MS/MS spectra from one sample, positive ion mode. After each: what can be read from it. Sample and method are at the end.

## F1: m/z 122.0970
strong (>30%): 122.0965 [C8H12N+ (precursor)] 105.0702 [C8H9+ (loss of NH3)]
medium (5-30%): 106.0717 119.0243 80.9902
weak (<5%): 98.0867 112.0436 95.0421 78.9832
Interpretation: Composition C8H12N+; not identified further. (p = 0.99). Observed at 1.1 min.

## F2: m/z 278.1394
strong (>30%): 243.1015 [C15H15O3+ (loss of H2O + NH3)]
medium (5-30%): 244.1051 189.0550 [C11H9O3+ (loss of C4H11NO)] 201.0566 175.0404 [C10H7O3+ (loss of C5H13NO)]
weak (<5%): 187.0367 131.0491 [C9H7O+ (loss of C6H13NO3)]
Interpretation: C15H20NO4+; most likely C15H16O4 as [M+NH4]+. No structure assigned. Likely class: Coumarins and derivatives. (p = 0.96). Observed at 3.9 min.

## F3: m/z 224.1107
strong (>30%): 134.0614 [C8H8NO+ (loss of C4H10S)] 121.0656 [C8H9O+ (loss of C4H9NS)] 224.1121 [C12H18NOS+ (precursor)]
medium (5-30%): 152.1078 [C9H14NO+ (loss of C3H4S)] 122.0696 123.0812 [C8H11O+ (loss of C4H7NS)] 135.0620 93.0677 121.1055 106.0652 [C7H8N+ (loss of C5H10OS)]
weak (<5%): 105.0684 [C8H9+ (loss of C4H9NOS)] 132.0440 [C8H6NO+ (loss of C4H12S)] 184.9694 169.0816 210.0506 161.1305
Interpretation: Composition C12H18NOS+; not identified further. (p = 0.99). Observed at 2.6 min.
Structure candidates for C12H17NOS [M+H]+, most likely first: S-butyl 2-(methylamino)benzenecarbothioate, CCCCSC(=O)c1ccccc1NC (0.11) | other (0.89)

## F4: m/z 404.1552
strong (>30%): 211.0972 [C11H15O4+ (loss of C6H11NO6)] 193.0860 [C11H13O3+] 91.0539 [C7H7+]
medium (5-30%): 212.1019 318.0846 [C12H16NO9+ (loss of C5H10O)] 155.0832 137.0554 369.1088 194.0916 404.1541 [C17H26NO10+ (precursor)] 342.0050 141.0162 262.1882 119.0464 236.9989 186.0296 337.0576 261.0377
weak (<5%): 147.0551 223.0426 [C7H11O8+ (loss of C10H15NO2)] 362.1055 [C14H20NO10+ (loss of C3H6)] 161.1314 [C12H17+]
Interpretation: Composition C17H26NO10+; not identified further. Likely class: Organooxygen compounds. (p = 0.98). Observed at 2.1 min.

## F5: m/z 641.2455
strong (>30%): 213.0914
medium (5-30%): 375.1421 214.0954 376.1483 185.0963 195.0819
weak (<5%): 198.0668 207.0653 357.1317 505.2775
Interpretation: C34H36F3N2O7+ fits the precursor and fragments; [M+H]+ of C34H35F3N2O7. Structure not assigned. Observed at 3.2 min.

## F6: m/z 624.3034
strong (>30%): 547.2571 [C29H39O10+ (loss of C2H7NO2)] 469.2232 [C20H37O12+ (loss of C11H9N)] 487.2334 [C27H35O8+ (loss of C4H11NO4)] 451.2136 [C20H35O11+ (loss of C11H11NO)] 423.2156 525.2505 [C30H37O8+ (loss of CH9NO4)] 441.2280 [C26H33O6+ (loss of C5H13NO6)] 607.2770 [C31H43O12+ (loss of NH3)]
medium (5-30%): 488.2352 548.2574 405.2133 [C19H33O9+] 459.2386 [C26H35O7+ (loss of C5H11NO5)] 381.2077 [C24H29O4+] 433.2003 608.2440 608.7426 207.0657 [C11H11O4+] 529.2444 [C29H37O9+ (loss of C2H9NO3)] 424.2205 622.0311 355.1914 [C22H27O4+] 505.2498
Interpretation: C31H46NO12+; most likely C31H42O12 as [M+NH4]+. No structure assigned. (p = 0.97). Observed at 3.7 min.

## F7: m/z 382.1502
strong (>30%): 220.0985 [C12H14NO3+ (loss of C6H10O5)] 382.1515 [C18H24NO8+ (precursor)] 202.0879 [C12H12NO2+ (loss of C6H12O6)] 252.0723 [C8H14NO8+ (loss of C10H10)]
medium (5-30%): 380.0620 380.2041 294.1523 220.0684 313.1510 206.0637 155.0302 162.0784 170.0928 192.0578 127.0371 268.0398 362.0525 269.0822 [C16H13O4+ (loss of C2H11NO4)] 221.1005 346.1025 238.0494 285.0716
Interpretation: Composition C18H24NO8+; not identified further. Another ion of the same compound would help confirm this. (p = 0.94). Observed at 1.2 min.

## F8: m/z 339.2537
strong (>30%): 161.1333 [C12H17+ (loss of C8H18O4)] 339.2533 [C20H35O4+ (precursor)] 219.1724 [C15H23O+ (loss of C5H12O3)] 179.1420 [C12H19O+ (loss of C8H16O3)] 337.1060 201.1627
medium (5-30%): 162.1371 282.1069 294.1028 134.1060 135.1178 [C10H15+] 237.1857 [C15H25O2+ (loss of C5H10O2)] 147.1171 [C11H15+ (loss of C9H20O4)] 119.0852 [C9H11+] 202.1677 149.0925 95.0111 171.0860 306.1014 175.1485 [C13H19+ (loss of C7H16O4)] 201.0923 95.0826
Interpretation: Composition C20H35O4+; not identified further. (p = 0.92). Observed at 4.1 min.
Structure candidates for C20H34O4 [M+H]+, most likely first: CC(C)CC(=O)OC1CC(C)(O)C=CC2(C)CCC(O)(C(C)C)C12 (0.09) | CC(C)CC(=O)OC1CC2(C)OC2CC2(C)CCC(O)(C(C)C)C12 (0.05) | CC1CCC2C1C(=O)C(C(C)(C)O)CCC2(C)OC(=O)C(C)(C)C (0.03) | other (0.83)

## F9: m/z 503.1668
strong (>30%): 252.0872 [C12H14NO5+] 134.0453 [C4H8NO4+]
medium (5-30%): 253.0896 234.0769 [C12H12NO4+] 91.0541 [C7H7+] 193.0489 [C10H9O4+]
weak (<5%): 88.0395 [C3H6NO2+] 135.0480
Interpretation: Composition C24H27N2O10+; not identified further. Likely class: Carboxylic acids and derivatives. (p = 0.99). Observed at 1.7 min.

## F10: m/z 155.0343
strong (>30%): 137.0236 [C7H5O3+ (loss of H2O)] 155.0343 [C7H7O4+ (precursor)]
medium (5-30%): 140.9996 139.0856 84.9574 142.9854 138.0239 133.9817
Interpretation: C7H7O4+; most likely C7H6O4 as [M+H]+. No structure assigned. Likely class: Benzene and substituted derivatives. (p = 0.96). Observed at 1.0 min.
Structure candidates for C7H6O4 [M+H]+, most likely first: 2,6-Dihydroxybenzoic acid, O=C(O)c1c(O)cccc1O (0.22) | 2,5-dihydroxybenzoic acid, O=C(O)c1cc(O)ccc1O (0.08) | 2,3-Dihydroxybenzoic acid, O=C(O)c1cccc(O)c1O (0.07) | 2,4-Dihydroxybenzoic acid, O=C(O)c1ccc(O)cc1O (0.06) | other (0.57)

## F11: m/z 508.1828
strong (>30%): 508.1811 [C24H30NO11+ (precursor)] 242.1185 [C15H16NO2+] 260.1288 [C15H18NO3+]
medium (5-30%): 188.0704 [C11H10NO2+] 243.1214 210.0911 [C14H12NO+] 261.1321 207.0675 212.0711 [C13H10NO2+]
weak (<5%): 189.0748 200.0723 464.1942 130.0663 158.0585
Interpretation: C24H30NO11+; most likely C24H29NO11 as [M+H]+. No structure assigned. Likely class: Quinolines and derivatives. (p = 0.91). Observed at 2.5 min.

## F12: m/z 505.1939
strong (>30%): 207.0661 [C11H11O4+]
medium (5-30%): 369.1185 [C17H21O9+ (loss of C5H12O4)] 175.0390 [C10H7O3+] 147.0445 [C9H7O2+] 208.0690 259.0962 [C15H15O4+]
weak (<5%): 281.0769 129.0538 [C6H9O3+] 176.0418 119.0479 159.1198 503.1996
Interpretation: C22H33O13+; most likely C22H32O13 as [M+H]+. No structure assigned. Likely class: Fatty Acyls. (p = 0.93). Observed at 2.1 min.
Structure candidates for C22H32O13 [M+H]+, most likely first: COc1cc(C=CC(=O)OCC2OC(OCC(O)C(C)(O)CO)C(O)C(O)C2O)cc(OC)c1O (0.25) | COc1cc(C=CC(=O)OCC2OC(OCC(C)(O)C(O)CO)C(O)C(O)C2O)cc(OC)c1O (0.10) | other (0.65)

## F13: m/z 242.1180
strong (>30%): 242.1182 [C15H16NO2+ (precursor)] 121.0277 [C7H5O2+ (loss of C8H11N)]
medium (5-30%): 105.0705 [C8H9+ (loss of C7H7NO2)] 189.0572 201.0562 122.0341 131.0517
weak (<5%): 215.0686 212.0838 155.0862 [C12H11+ (loss of C3H5NO2)] 187.0401 143.0554 175.0350 106.0734 160.0352 168.9275
Interpretation: Composition C15H16NO2+; not identified further. (p = 1.00). Observed at 3.7 min.

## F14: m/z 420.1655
strong (>30%): 258.1134 [C15H16NO3+ (loss of C6H10O5)]
medium (5-30%): 121.0278 [C7H5O2+] 121.0646 [C8H9O+] 259.1161 138.0923 [C8H12NO+] 242.1183 [C15H16NO2+ (loss of C6H10O6)] 260.1303 [C15H18NO3+ (loss of C6H8O5)] 134.0610 [C8H8NO+]
weak (<5%): 188.0723 260.0896 [C14H14NO4+ (loss of C7H12O4)] 418.1862 417.6992
Interpretation: C21H26NO8+; most likely C21H25NO8 as [M+H]+. No structure assigned. Likely class: Organooxygen compounds. (p = 0.99). Observed at 2.2 min.
Structure candidates for C21H25NO8 [M+H]+, most likely first: O=C(NCCc1ccc(O)cc1)c1ccccc1OC1OC(CO)C(O)C(O)C1O (in silico) (0.14) | O=C(NCCc1ccc(OC2OC(CO)C(O)C(O)C2O)cc1)c1ccc(O)cc1 (in silico) (0.04) | O=C(NCCc1ccc(O)cc1)c1ccc(OC2OC(CO)C(O)C(O)C2O)cc1 (in silico) (0.03) | other (0.79)

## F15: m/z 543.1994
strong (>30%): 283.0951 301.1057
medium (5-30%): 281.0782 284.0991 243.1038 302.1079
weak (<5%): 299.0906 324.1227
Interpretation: Composition C30H32NaO8+; not identified further. (p = 0.94). Observed at 4.0 min.

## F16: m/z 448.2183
strong (>30%): 147.0654 [C6H11O4+] 129.0548 [C6H9O3+] 85.0284 [C4H5O2+] 448.2208 [C20H34NO10+ (precursor)] 309.1199 [C12H21O9+ (loss of C8H13NO)] 164.0919 [C6H14NO4+]
medium (5-30%): 341.0938 285.1348 [C14H21O6+ (loss of C6H13NO4)] 171.0481 145.0501 [C6H9O4+] 127.0402 [C6H7O3+] 235.0749 [C16H11O2+] 273.0978 [C12H17O7+ (loss of C8H17NO3)] 163.0598 [C6H11O5+] 75.0447 [C3H7O2+] 323.0769 377.1376 310.1208 302.1602 [C14H24NO6+ (loss of C6H10O4)] 83.0500 [C5H7O+] 244.0768 [C17H10NO+] 309.0838 [C11H17O10+ (loss of C9H17N)]
Interpretation: Composition C20H34NO10+; not identified further. Likely class: Organooxygen compounds. (p = 0.99). Observed at 2.1 min.

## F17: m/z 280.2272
strong (>30%): 203.1800 [C15H23+ (loss of C2H7NO2)] 163.1503 107.0853 [C8H11+ (loss of C9H19NO2)]
medium (5-30%): 204.1849 190.0655 236.0528 189.0568 147.1185 203.0547 220.9496 220.0720 177.1639 [C13H21+ (loss of C4H9NO2)] 179.0682 262.2056 164.1525 231.1111 131.0473 261.1154 201.8004 175.1462 261.0491 249.1008
Interpretation: Composition C17H30NO2+; not identified further. (p = 0.93). Observed at 4.4 min.

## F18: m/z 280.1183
strong (>30%): 162.0765 [C6H12NO4+ (loss of C8H6O)] 116.0710 [C5H10NO2+ (loss of C9H8O3)] 280.1191 [C14H18NO5+ (precursor)]
medium (5-30%): 234.1132 [C13H16NO3+ (loss of CH2O2)] 234.0763 [C12H12NO4+ (loss of C2H6O)] 88.0393 [C3H6NO2+ (loss of C11H12O3)] 91.0535 [C7H7+ (loss of C7H11NO5)] 262.1079 [C14H16NO4+ (loss of H2O)] 102.0543 [C4H8NO2+ (loss of C10H10O3)] 206.0815 [C11H12NO3+ (loss of C3H6O2)] 144.0431 [C9H6NO+ (loss of C5H12O4)] 163.0780
weak (<5%): 159.0383
Interpretation: C14H18NO5+; most likely C14H17NO5 as [M+H]+. No structure assigned. Likely class: Carboxylic acids and derivatives. (p = 0.98). Observed at 2.9 min.
Structure candidates for C14H17NO5 [M+H]+, most likely first: 4-ethoxy-4-oxo-2-[(2-phenylacetyl)amino]butanoic acid, CCOC(=O)CC(NC(=O)Cc1ccccc1)C(=O)O (0.25) | CCOC(=O)C(CC(=O)O)NC(=O)Cc1ccccc1 (in silico) (0.12) | other (0.63)

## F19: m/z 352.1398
strong (>30%): 352.1400 [C17H22NO7+ (precursor)] 190.0873 [C11H12NO2+ (loss of C6H10O5)]
medium (5-30%): 191.0884
weak (<5%): 144.0809 [C10H10N+] 173.0843 233.0267 145.0820
Interpretation: C17H22NO7+; most likely C17H21NO7 as [M+H]+. No structure assigned. (p = 0.93). Observed at 1.4 min.
Structure candidates for C17H21NO7 [M+H]+, most likely first: Cn1c(=O)cc(COC2OC(CO)C(O)C(O)C2O)c2ccccc21 (in silico) (0.09) | Cn1c(COC2OC(CO)C(O)C(O)C2O)cc(=O)c2ccccc21 (in silico) (0.08) | other (0.83)

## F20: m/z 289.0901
strong (>30%): 289.0903 [C10H18NaO8+ (precursor)]
medium (5-30%): 203.0521 [C6H12NaO6+ (loss of C4H6O2)] 127.0366 [C4H8NaO3+ (loss of C6H10O5)]
weak (<5%): 185.0434 229.0856 263.0693 274.0946 251.0704 142.0826 243.1011 245.1177 205.0260 267.0732 223.0445 [C7H11O8+ (loss of C3H7Na)] 85.0293 [C4H5O2+] 167.0867 200.0823 276.0874 197.0438 [C9H9O5+ (loss of CH9NaO3)] 146.0829 267.0207 128.9905
Interpretation: C10H18NaO8+; most likely C10H18O8 as [M+Na]+. No structure assigned. (p = 0.93). Observed at 0.5 min.
Structure candidates for C10H18O8 [M+Na]+, most likely first: CC(C)(OC1OC(CO)C(O)C(O)C1O)C(=O)O (0.50) | other (0.50)

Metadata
Organism or sample type: Citrus sinensis
Instrument: maXis 4G
Preparation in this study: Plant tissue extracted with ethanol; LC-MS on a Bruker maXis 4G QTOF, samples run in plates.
Health: Non-Survivor
Hlb disease rating: 3
Genotype: rootstock: Sour Orange
Strain: Parson Brown
Material: Roots
Project: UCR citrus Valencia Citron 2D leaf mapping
